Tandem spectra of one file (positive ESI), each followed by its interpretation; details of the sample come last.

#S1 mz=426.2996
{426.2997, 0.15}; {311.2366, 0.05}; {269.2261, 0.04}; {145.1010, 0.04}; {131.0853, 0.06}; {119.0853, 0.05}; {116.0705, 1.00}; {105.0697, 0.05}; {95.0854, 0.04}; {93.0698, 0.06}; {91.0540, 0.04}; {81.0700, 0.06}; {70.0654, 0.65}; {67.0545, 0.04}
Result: Level 3: related to FA 22:6 amide of leucine, with -CH4 (-16.0313 Da). (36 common, 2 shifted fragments) So [M+H]+ of C27H39NO3. The formula is firmer than the structure. It comes off at 7.5 min.
Assigned peaks: 67.0545 = C5H7+ | 70.0654 = C4H8N+ | 81.0700 = C6H9+ | 91.0540 = C7H7+ | 93.0698 = C7H9+ | 95.0854 = C7H11+ | 105.0697 = C8H9+ | 116.0705 = C5H10NO2+ | 119.0853 = C9H11+ | 131.0853 = C10H11+ | 145.1010 = C11H13+ | 426.2997 = C27H40NO3+ (precursor)

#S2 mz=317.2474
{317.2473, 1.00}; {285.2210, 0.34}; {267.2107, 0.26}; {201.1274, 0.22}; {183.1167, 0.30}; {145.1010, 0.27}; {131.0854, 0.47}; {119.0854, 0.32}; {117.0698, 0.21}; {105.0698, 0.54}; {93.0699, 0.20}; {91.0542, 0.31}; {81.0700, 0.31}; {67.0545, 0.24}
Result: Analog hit: FA 20:4;O | [M+H-H2O]+ | delta +14.0157 | +CH2. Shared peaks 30, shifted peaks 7. Ion formula C21H33O2+. Suggests one more CH2 (methylated form or homolog). The link is tentative. It comes off at 7.4 min.
Assigned peaks: 67.0545 = C5H7+ | 81.0700 = C6H9+ | 91.0542 = C7H7+ | 93.0699 = C7H9+ | 105.0698 = C8H9+ | 117.0698 = C9H9+ | 119.0854 = C9H11+ | 131.0854 = C10H11+ | 145.1010 = C11H13+ | 201.1274 = C14H17O+ | 267.2107 = C20H27+ loss of CH6O2 | 285.2210 = C20H29O+ loss of CH4O | 317.2473 = C21H33O2+ (precursor)

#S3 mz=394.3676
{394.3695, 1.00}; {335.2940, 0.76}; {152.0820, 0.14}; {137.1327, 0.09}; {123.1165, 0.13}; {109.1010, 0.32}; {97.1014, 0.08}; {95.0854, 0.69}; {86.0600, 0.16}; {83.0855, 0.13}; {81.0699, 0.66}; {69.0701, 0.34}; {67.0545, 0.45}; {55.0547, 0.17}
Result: Ion C25H48NO2+, likely [M]+ of C25H48NO2; structure open. It comes off at 7.7 min.
Assigned peaks: 55.0547 = C4H7+ | 67.0545 = C5H7+ | 69.0701 = C5H9+ | 81.0699 = C6H9+ | 83.0855 = C6H11+ | 86.0600 = C4H8NO+ | 95.0854 = C7H11+ | 97.1014 = C7H13+ | 109.1010 = C8H13+ | 123.1165 = C9H15+ | 137.1327 = C10H17+ | 335.2940 = C22H39O2+ loss of C3H9N | 394.3695 = C25H48NO2+ (precursor)

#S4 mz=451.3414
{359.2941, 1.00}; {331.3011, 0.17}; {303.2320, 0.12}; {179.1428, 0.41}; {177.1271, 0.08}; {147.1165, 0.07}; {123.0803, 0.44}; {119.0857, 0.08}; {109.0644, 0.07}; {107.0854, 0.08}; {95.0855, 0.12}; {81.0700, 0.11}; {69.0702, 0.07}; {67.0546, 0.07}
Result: Not annotated. It comes off at 8.2 min.

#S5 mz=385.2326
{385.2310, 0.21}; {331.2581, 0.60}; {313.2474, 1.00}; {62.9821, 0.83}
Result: No confident match or formula. It comes off at 8.4 min.

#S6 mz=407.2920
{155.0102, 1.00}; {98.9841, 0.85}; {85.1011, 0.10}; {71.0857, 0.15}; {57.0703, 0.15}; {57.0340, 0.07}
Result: Ion C21H44O5P+, likely [M+H]+ of C21H43O5P; structure open. It comes off at 8.7 min.
Structure candidates for C21H43O5P [M+H]+, most likely first: CCCCCCCCCCCCCCCCCCOCC1COP(=O)(O)O1, p=0.25 | CCCCCCCCCCCCCCCCCCOP1(=O)OCC(CO)O1 (in silico), p=0.05 | other, p=0.70
Assigned peaks: 57.0340 = C3H5O+ | 57.0703 = C4H9+ | 71.0857 = C5H11+ | 85.1011 = C6H13+ | 98.9841 = H4O4P+ | 155.0102 = C3H8O5P+

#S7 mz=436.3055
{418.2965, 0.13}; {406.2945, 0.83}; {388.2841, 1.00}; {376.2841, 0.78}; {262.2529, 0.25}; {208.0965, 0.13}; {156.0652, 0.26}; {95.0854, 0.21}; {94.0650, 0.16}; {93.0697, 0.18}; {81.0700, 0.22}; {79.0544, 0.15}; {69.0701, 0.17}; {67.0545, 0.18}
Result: Ion formula C25H42NO5+; adduct and structure open. It comes off at 7.6 min.
Assigned peaks: 67.0545 = C5H7+ | 69.0701 = C5H9+ | 79.0544 = C6H7+ | 81.0700 = C6H9+ | 93.0697 = C7H9+ | 94.0650 = C6H8N+ | 95.0854 = C7H11+ | 156.0652 = C7H10NO3+ | 208.0965 = C11H14NO3+ | 262.2529 = C18H32N+ | 376.2841 = C23H38NO3+ loss of C2H4O2 | 388.2841 = C24H38NO3+ loss of CH4O2 | 406.2945 = C24H40NO4+ loss of CH2O

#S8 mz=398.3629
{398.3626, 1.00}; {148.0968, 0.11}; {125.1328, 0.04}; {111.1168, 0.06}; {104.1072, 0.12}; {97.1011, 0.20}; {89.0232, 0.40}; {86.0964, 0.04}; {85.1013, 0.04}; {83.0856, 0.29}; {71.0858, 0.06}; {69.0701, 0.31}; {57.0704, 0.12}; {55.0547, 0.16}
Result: Ion C24H48NO3+, likely [M]+ of C24H48NO3; structure open. It comes off at 8.1 min.
Structure candidates for C24H48NO3 [M]+, most likely first: CCCCCCCCC=CCCCCCCCCOC(=O)OCC[N+](C)(C)C (in silico), p=0.20 | other, p=0.80
Assigned peaks: 55.0547 = C4H7+ | 57.0704 = C4H9+ | 69.0701 = C5H9+ | 71.0858 = C5H11+ | 83.0856 = C6H11+ | 85.1013 = C6H13+ | 86.0964 = C5H12N+ | 89.0232 = C3H5O3+ | 97.1011 = C7H13+ | 104.1072 = C5H14NO+ | 111.1168 = C8H15+ | 125.1328 = C9H17+ | 148.0968 = C6H14NO3+ | 398.3626 = C24H48NO3+ (precursor)

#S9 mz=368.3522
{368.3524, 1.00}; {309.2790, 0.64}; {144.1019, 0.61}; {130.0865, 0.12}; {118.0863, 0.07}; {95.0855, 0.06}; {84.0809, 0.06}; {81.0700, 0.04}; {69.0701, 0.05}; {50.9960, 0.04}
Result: Ion formula C23H46NO2+; adduct and structure open. It comes off at 8.3 min.
Assigned peaks: 69.0701 = C5H9+ | 81.0700 = C6H9+ | 84.0809 = C5H10N+ | 95.0855 = C7H11+ | 118.0863 = C5H12NO2+ | 130.0865 = C6H12NO2+ | 144.1019 = C7H14NO2+ | 309.2790 = C20H37O2+ loss of C3H9N | 368.3524 = C23H46NO2+ (precursor)

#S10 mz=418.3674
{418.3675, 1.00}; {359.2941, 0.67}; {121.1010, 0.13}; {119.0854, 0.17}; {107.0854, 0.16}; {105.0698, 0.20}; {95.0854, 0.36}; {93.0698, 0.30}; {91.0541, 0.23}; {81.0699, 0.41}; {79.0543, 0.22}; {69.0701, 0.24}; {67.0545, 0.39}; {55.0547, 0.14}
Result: Ion formula C27H48NO2+; adduct and structure open. It comes off at 7.5 min.
Assigned peaks: 55.0547 = C4H7+ | 67.0545 = C5H7+ | 69.0701 = C5H9+ | 79.0543 = C6H7+ | 81.0699 = C6H9+ | 91.0541 = C7H7+ | 93.0698 = C7H9+ | 95.0854 = C7H11+ | 105.0698 = C8H9+ | 107.0854 = C8H11+ | 119.0854 = C9H11+ | 121.1010 = C9H13+ | 359.2941 = C24H39O2+ loss of C3H9N | 418.3675 = C27H48NO2+ (precursor)

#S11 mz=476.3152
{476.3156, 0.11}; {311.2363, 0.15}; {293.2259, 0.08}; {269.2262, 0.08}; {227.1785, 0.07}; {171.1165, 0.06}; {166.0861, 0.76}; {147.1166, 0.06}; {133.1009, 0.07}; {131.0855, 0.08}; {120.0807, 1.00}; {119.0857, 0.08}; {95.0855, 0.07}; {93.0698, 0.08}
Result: Tentative: FA 22:6 amide of phenylalanine (C31H41NO3, [M+H]+). It comes off at 7.8 min.
Assigned peaks: 93.0698 = C7H9+ | 95.0855 = C7H11+ | 119.0857 = C9H11+ | 120.0807 = C8H10N+ | 131.0855 = C10H11+ | 133.1009 = C10H13+ | 147.1166 = C11H15+ | 166.0861 = C9H12NO2+ | 171.1165 = C13H15+ | 227.1785 = C17H23+ | 293.2259 = C22H29+ | 311.2363 = C22H31O+ | 476.3156 = C31H42NO3+ (precursor)

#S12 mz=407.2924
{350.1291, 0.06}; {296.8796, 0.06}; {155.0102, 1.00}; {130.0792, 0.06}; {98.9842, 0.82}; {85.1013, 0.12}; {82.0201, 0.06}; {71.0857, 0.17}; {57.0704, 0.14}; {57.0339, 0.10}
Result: Ion C21H44O5P+, likely [M+H]+ of C21H43O5P; structure open. It comes off at 9.0 min.
Structure candidates for C21H43O5P [M+H]+, most likely first: CCCCCCCCCCCCCCCCCCOCC1COP(=O)(O)O1, p=0.25 | CCCCCCCCCCCCCCCCCCOP1(=O)OCC(CO)O1 (in silico), p=0.05 | other, p=0.70
Assigned peaks: 57.0339 = C3H5O+ | 57.0704 = C4H9+ | 71.0857 = C5H11+ | 85.1013 = C6H13+ | 98.9842 = H4O4P+ | 155.0102 = C3H8O5P+

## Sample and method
Source given for the study: environmental samples
Acquired on: Q Exactive
Preparation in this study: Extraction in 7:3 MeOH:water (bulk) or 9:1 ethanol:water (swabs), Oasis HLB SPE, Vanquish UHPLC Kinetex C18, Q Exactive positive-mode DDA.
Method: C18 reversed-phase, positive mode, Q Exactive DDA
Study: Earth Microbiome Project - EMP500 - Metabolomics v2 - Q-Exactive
